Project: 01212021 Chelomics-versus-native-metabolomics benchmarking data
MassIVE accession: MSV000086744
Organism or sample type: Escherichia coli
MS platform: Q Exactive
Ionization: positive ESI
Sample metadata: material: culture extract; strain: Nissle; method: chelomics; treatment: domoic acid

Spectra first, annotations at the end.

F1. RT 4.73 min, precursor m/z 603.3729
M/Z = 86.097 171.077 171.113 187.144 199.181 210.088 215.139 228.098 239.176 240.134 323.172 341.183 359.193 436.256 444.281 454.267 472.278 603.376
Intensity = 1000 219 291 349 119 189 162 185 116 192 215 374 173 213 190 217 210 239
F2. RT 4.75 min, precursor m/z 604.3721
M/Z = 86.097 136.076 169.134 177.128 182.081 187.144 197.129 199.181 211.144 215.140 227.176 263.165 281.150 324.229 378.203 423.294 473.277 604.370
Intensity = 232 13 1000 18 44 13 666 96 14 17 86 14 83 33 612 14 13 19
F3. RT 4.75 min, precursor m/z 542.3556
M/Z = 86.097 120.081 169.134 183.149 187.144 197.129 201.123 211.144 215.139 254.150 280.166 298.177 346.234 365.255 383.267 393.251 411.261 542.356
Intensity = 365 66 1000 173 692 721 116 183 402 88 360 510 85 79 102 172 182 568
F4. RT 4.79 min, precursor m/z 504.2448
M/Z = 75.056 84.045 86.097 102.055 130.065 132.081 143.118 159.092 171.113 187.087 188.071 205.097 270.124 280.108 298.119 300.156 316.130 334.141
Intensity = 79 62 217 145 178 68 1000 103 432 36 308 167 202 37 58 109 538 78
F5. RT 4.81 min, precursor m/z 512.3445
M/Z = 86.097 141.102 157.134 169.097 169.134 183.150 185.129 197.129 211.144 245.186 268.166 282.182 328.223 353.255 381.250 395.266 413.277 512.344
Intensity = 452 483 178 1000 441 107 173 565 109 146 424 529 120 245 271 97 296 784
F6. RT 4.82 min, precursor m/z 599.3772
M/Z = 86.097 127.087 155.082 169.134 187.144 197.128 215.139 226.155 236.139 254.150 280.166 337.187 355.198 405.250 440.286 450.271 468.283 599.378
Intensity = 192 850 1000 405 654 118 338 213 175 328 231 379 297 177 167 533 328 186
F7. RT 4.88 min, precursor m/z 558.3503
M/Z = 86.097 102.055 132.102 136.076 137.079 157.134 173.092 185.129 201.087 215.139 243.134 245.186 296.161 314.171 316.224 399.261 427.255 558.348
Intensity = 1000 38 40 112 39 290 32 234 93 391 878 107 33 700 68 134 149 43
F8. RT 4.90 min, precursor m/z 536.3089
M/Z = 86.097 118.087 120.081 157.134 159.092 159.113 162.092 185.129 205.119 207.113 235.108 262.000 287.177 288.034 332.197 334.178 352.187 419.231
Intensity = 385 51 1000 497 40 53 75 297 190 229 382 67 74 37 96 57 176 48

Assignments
F1 (603.3729): C27H51N6O9+; most likely C27H50N6O9 as [M+H]+. No structure assigned. Likely class: Carboxylic acids and derivatives.
Peak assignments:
86.097 = C5H12N+
171.077 = C7H11N2O3+
171.113 = C8H15N2O2+
187.144 = C9H19N2O2+
199.181 = C11H23N2O+
210.088 = C9H12N3O3+
215.139 = C10H19N2O3+
228.098 = C9H14N3O4+
239.176 = C13H23N2O2+
240.134 = C11H18N3O3+
341.183 = C15H25N4O5+
359.193 = C15H27N4O6+
436.256 = C20H38NO9+
444.281 = C20H38N5O6+
454.267 = C21H36N5O6+
472.278 = C21H38N5O7+
603.376 = precursor
F2 (604.3721): C31H50N5O7+; most likely C31H49N5O7 as [M+H]+. No structure assigned. Likely class: Polypeptides.
Peak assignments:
86.097 = C5H12N+
169.134 = C9H17N2O+
182.081 = C9H12NO3+
197.129 = C10H17N2O2+
199.181 = C11H23N2O+
227.176 = C12H23N2O2+
281.150 = C14H21N2O4+
378.203 = C19H28N3O5+
604.370 = precursor
F3 (542.3556): C26H48N5O7+; most likely C26H47N5O7 as [M+H]+. No structure assigned. (p = 0.94).
Peak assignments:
86.097 = C5H12N+
120.081 = C8H10N+
169.134 = C9H17N2O+
183.149 = C10H19N2O+
187.144 = C9H19N2O2+
197.129 = C10H17N2O2+
201.123 = C9H17N2O3+
211.144 = C11H19N2O2+
215.139 = C10H19N2O3+
254.150 = C12H20N3O3+
280.166 = C14H22N3O3+
298.177 = C14H24N3O4+
346.234 = C16H32N3O5+
411.261 = C20H35N4O5+
542.356 = precursor
F4 (504.2448): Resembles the [M+H]+ spectrum of Neogen (CCC(C)C(N)C(=O)NC(CCC(=O)O)C(=O)NC(Cc1c[nH]c2ccccc12)C(=O)O, m/z 447.2238); the precursor differs by +C2H3NO. Formula C24H33N5O7, [M+H]+. Treat the relationship as a lead only.
Peak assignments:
84.045 = C4H6NO+
86.097 = C5H12N+
102.055 = C4H8NO2+
130.065 = C9H8N+
132.081 = C9H10N+
143.118 = C7H15N2O+
159.092 = C10H11N2+
187.087 = C11H11N2O+
188.071 = C11H10NO2+
205.097 = C11H13N2O2+
270.124 = C15H16N3O2+
280.108 = C16H14N3O2+
298.119 = C16H16N3O3+
300.156 = C13H22N3O5+
316.130 = C16H18N3O4+
F5 (512.3445): C25H46N5O6+; most likely C25H45N5O6 as [M+H]+. No structure assigned. Likely class: Polypeptides.
Peak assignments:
86.097 = C5H12N+
141.102 = C7H13N2O+
157.134 = C8H17N2O+
169.097 = C8H13N2O2+
169.134 = C9H17N2O+
183.150 = C10H19N2O+
185.129 = C9H17N2O2+
197.129 = C10H17N2O2+
211.144 = C11H19N2O2+
245.186 = C12H25N2O3+
268.166 = C13H22N3O3+
282.182 = C14H24N3O3+
328.223 = C16H30N3O4+
353.255 = C18H33N4O3+
381.250 = C19H33N4O4+
395.266 = C20H35N4O4+
413.277 = C20H37N4O5+ loss of C5H9NO
512.344 = precursor
F6 (599.3772): C28H51N6O8+; most likely C28H50N6O8 as [M+H]+. No structure assigned. Likely class: Polypeptides.
Peak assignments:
86.097 = C5H12N+
127.087 = C6H11N2O+
155.082 = C7H11N2O2+
169.134 = C9H17N2O+
187.144 = C9H19N2O2+
197.128 = C10H17N2O2+
215.139 = C10H19N2O3+
226.155 = C11H20N3O2+
236.139 = C12H18N3O2+
254.150 = C12H20N3O3+
280.166 = C14H22N3O3+
355.198 = C16H27N4O5+
440.286 = C21H38N5O5+
450.271 = C22H36N5O5+
468.283 = C22H38N5O6+
599.378 = precursor
F7 (558.3503): C26H48N5O8+; most likely C26H47N5O8 as [M+H]+. No structure assigned. (p = 0.99).
Peak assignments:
86.097 = C5H12N+
136.076 = C8H10NO+
157.134 = C8H17N2O+
185.129 = C9H17N2O2+
201.087 = C8H13N2O4+
215.139 = C10H19N2O3+
243.134 = C11H19N2O4+
245.186 = C12H25N2O3+
314.171 = C14H24N3O5+
316.224 = C15H30N3O4+
399.261 = C19H35N4O5+
427.255 = C20H35N4O6+
558.348 = precursor
F8 (536.3089): C26H42N5O7+; most likely C26H41N5O7 as [M+H]+. No structure assigned. Likely class: Polypeptides. (p = 0.99).
Peak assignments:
86.097 = C5H12N+
118.087 = C5H12NO2+
120.081 = C8H10N+
157.134 = C8H17N2O+
159.113 = C7H15N2O2+
162.092 = C10H12NO+
185.129 = C9H17N2O2+
205.119 = C8H17N2O4+
207.113 = C11H15N2O2+
235.108 = C12H15N2O3+
287.177 = C17H23N2O2+
332.197 = C18H26N3O3+
352.187 = C17H26N3O5+
